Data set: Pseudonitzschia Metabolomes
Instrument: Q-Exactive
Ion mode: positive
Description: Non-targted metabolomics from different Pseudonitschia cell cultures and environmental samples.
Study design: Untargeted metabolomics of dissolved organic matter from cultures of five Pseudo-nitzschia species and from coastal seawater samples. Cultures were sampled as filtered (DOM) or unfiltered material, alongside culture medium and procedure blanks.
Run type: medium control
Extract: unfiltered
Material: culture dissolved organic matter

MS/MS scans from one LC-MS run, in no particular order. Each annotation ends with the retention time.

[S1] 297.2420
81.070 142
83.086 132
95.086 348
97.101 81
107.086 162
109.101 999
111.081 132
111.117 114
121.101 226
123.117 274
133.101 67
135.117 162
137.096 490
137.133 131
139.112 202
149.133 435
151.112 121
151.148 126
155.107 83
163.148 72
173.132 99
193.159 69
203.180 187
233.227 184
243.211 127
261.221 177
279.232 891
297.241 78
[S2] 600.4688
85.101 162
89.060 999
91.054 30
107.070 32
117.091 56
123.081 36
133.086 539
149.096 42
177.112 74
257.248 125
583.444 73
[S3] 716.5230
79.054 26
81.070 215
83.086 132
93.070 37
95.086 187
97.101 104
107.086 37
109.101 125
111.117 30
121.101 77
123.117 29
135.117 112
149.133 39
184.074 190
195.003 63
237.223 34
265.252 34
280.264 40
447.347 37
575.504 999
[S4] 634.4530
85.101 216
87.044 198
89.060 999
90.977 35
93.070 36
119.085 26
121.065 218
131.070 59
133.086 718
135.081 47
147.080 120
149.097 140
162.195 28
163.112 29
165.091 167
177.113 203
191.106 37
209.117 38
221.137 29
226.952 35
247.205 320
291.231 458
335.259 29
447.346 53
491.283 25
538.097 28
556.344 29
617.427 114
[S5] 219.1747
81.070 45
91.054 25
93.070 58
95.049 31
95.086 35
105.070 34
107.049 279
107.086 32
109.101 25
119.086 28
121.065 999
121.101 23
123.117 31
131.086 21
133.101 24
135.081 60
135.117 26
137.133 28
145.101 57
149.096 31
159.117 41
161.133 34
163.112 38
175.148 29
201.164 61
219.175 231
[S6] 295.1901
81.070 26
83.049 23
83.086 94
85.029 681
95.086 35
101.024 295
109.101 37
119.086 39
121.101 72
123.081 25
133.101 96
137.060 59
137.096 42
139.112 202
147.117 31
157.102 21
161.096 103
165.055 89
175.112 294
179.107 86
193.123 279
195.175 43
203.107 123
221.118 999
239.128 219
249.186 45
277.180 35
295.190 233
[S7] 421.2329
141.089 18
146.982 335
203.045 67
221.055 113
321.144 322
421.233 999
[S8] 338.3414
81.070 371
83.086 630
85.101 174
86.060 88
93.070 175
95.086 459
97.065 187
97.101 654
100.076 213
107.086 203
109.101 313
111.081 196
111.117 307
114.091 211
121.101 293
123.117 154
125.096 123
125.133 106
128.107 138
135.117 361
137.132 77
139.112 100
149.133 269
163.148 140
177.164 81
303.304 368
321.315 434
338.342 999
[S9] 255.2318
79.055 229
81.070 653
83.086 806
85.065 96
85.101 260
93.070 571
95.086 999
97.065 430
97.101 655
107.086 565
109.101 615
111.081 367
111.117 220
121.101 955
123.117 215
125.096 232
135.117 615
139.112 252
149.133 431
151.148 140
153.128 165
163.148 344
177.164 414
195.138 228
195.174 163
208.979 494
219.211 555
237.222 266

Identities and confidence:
S1 (297.2420): [M+H]+ of C18H32O3. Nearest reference: FA 18:2;O; the fit is partial. RT 10.23 min.
Annotated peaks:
- 297.241 = precursor
- 279.232 = C18H31O2+ loss of H2O
- 261.221 = C18H29O+ loss of 2 H2O
- 243.211 = C18H27+ loss of 3 H2O
- 233.227 = C17H29+ loss of CH2O2 + H2O
- 163.148 = C12H19+
- 151.148 = C11H19+
- 149.133 = C11H17+
- 139.112 = C9H15O+
- 137.133 = C10H17+
- 135.117 = C10H15+
- 133.101 = C10H13+
- 123.117 = C9H15+
- 121.101 = C9H13+
- 111.117 = C8H15+
- 109.101 = C8H13+
- 107.086 = C8H11+
- 97.101 = C7H13+
- 95.086 = C7H11+
- 83.086 = C6H11+
- 81.070 = C6H9+
S2 (600.4688): C30H62O10, [M+NH4]+: Polidocanol or an isomer (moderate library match). CCCCCCCCCCCCOCCOCCOCCOCCOCCOCCOCCOCCOCCO Chain isomers are possible. RT 10.86 min.
Annotated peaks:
- 257.248 = C16H33O2+
- 177.112 = C8H17O4+
- 133.086 = C6H13O3+
- 117.091 = C6H13O2+
- 89.060 = C4H9O2+
- 85.101 = C6H13+
S3 (716.5230): Formula only (level 4): ion C39H75NO8P+; adduct uncertain. RT 10.59 min.
Annotated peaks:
- 575.504 = C37H67O4+
- 280.264 = C18H34NO+
- 184.074 = C5H15NO4P+
- 135.117 = C10H15+
- 121.101 = C9H13+
- 109.101 = C8H13+
- 97.101 = C7H13+
- 95.086 = C7H11+
- 83.086 = C6H11+
- 81.070 = C6H9+
S4 (634.4530): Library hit: Nonoxynol-9; C33H60O10; [M+NH4]+; CCCCCCCCCc1ccc(OCCOCCOCCOCCOCCOCCOCCOCCOCCO)cc1. RT 10.67 min.
Annotated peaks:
- 617.427 = C33H61O10+ loss of NH3
- 335.259 = C21H35O3+ from *CCOCCOCCOc1ccc(CCCCCCCCC)cc1
- 247.205 = C17H27O+ from *CCOc1ccc(CCCCCCCCC)cc1
- 209.117 = C12H17O3+
- 191.106 = C12H15O2+
- 177.113 = C8H17O4+ from *CCOCCOCCOCCO
- 165.091 = C10H13O2+
- 163.112 = C11H15O+
- 149.097 = C10H13O+
- 147.080 = C10H11O+
- 135.081 = C9H11O+
- 133.086 = C6H13O3+ from *CCOCCOCCO
- 131.070 = C6H11O3+
- 121.065 = C8H9O+
- 119.085 = C9H11+
- 93.070 = C7H9+
- 89.060 = C4H9O2+ from *CCOCCO
- 87.044 = C4H7O2+
- 85.101 = C6H13+ from *CCCCCC
S5 (219.1747): [M+H]+ of C15H22O. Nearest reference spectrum Aristolone, CC1CCCC2=CC(=O)C3C(C3(C)C)C21C; the fit is partial, so an isomer is as likely. RT 10.46 min.
Annotated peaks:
- 219.175 = precursor
- 163.112 = C11H15O+ loss of C4H8
- 159.117 = C12H15+ loss of C3H8O
- 149.096 = C10H13O+ loss of C5H10
- 135.081 = C9H11O+ loss of C6H12
- 131.086 = C10H11+ loss of C5H12O
- 121.101 = C9H13+ loss of C6H10O
- 121.065 = C8H9O+ loss of C7H14
- 119.086 = C9H11+
- 109.101 = C8H13+
- 107.086 = C8H11+
- 107.049 = C7H7O+
- 105.070 = C8H9+
- 95.086 = C7H11+
- 95.049 = C6H7O+
- 93.070 = C7H9+
- 91.054 = C7H7+
- 81.070 = C6H9+
S6 (295.1901): [M+H]+ of C17H26O4. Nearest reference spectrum 6-Gingerol, CCCCCC(O)CC(=O)CCc1ccc(O)c(OC)c1; the fit is partial, so an isomer is as likely. Class: Benzenoids > Phenols. RT 9.63 min.
Annotated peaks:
- 295.190 = precursor
- 239.128 = C13H19O4+ loss of C4H8
- 221.118 = C13H17O3+ loss of C4H10O
- 193.123 = C12H17O2+
- 179.107 = C11H15O2+
- 175.112 = C12H15O+
- 165.055 = C9H9O3+
- 139.112 = C9H15O+
- 121.101 = C9H13+
- 101.024 = C4H5O3+
- 85.029 = C4H5O2+
S7 (421.2329): [M+Na]+, C18H39O7P, C(CC)COCCOP(=O)(OCCOCCCC)OCCOCCCC, Tri(butoxyethyl)phosphate [level 2]. Compound class: Organic acids and derivatives > Organic phosphoric acids and derivatives. RT 10.43 min.
Annotated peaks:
- 421.233 = precursor
- 321.144 = C12H27NaO6P+
- 221.055 = C6H15NaO5P+
- 203.045 = C6H13NaO4P+
- 146.982 = C2H5NaO4P+
- 141.089 = C6H14NaO2+
S8 (338.3414): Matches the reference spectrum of FA 22:1 amide: C22H43NO, ion [M+H]+. Belongs to fatty acid amide. RT 12.34 min.
Annotated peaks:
- 338.342 = precursor
- 321.315 = C22H41O+ loss of NH3
- 303.304 = C22H39+ loss of H2O + NH3
- 177.164 = C13H21+
- 163.148 = C12H19+
- 149.133 = C11H17+
- 139.112 = C9H15O+
- 137.132 = C10H17+
- 135.117 = C10H15+
- 128.107 = C7H14NO+
- 125.133 = C9H17+
- 125.096 = C8H13O+
- 123.117 = C9H15+
- 121.101 = C9H13+
- 114.091 = C6H12NO+
- 111.117 = C8H15+
- 111.081 = C7H11O+
- 109.101 = C8H13+
- 107.086 = C8H11+
- 100.076 = C5H10NO+
- 97.101 = C7H13+
- 97.065 = C6H9O+
- 95.086 = C7H11+
- 93.070 = C7H9+
- 86.060 = C4H8NO+
- 85.101 = C6H13+
- 83.086 = C6H11+
- 81.070 = C6H9+
S9 (255.2318): C16H30O2, [M+H]+: FA 16:1 or an isomer (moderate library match). Belongs to fatty acid. RT 10.19 min.
Annotated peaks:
- 177.164 = C13H21+ loss of C3H10O2
- 153.128 = C10H17O+
- 151.148 = C11H19+
- 139.112 = C9H15O+
- 135.117 = C10H15+
- 125.096 = C8H13O+
- 123.117 = C9H15+
- 121.101 = C9H13+
- 111.117 = C8H15+
- 111.081 = C7H11O+
- 109.101 = C8H13+
- 107.086 = C8H11+
- 97.101 = C7H13+
- 97.065 = C6H9O+
- 95.086 = C7H11+
- 93.070 = C7H9+
- 85.101 = C6H13+
- 85.065 = C5H9O+
- 83.086 = C6H11+
- 81.070 = C6H9+
- 79.055 = C6H7+
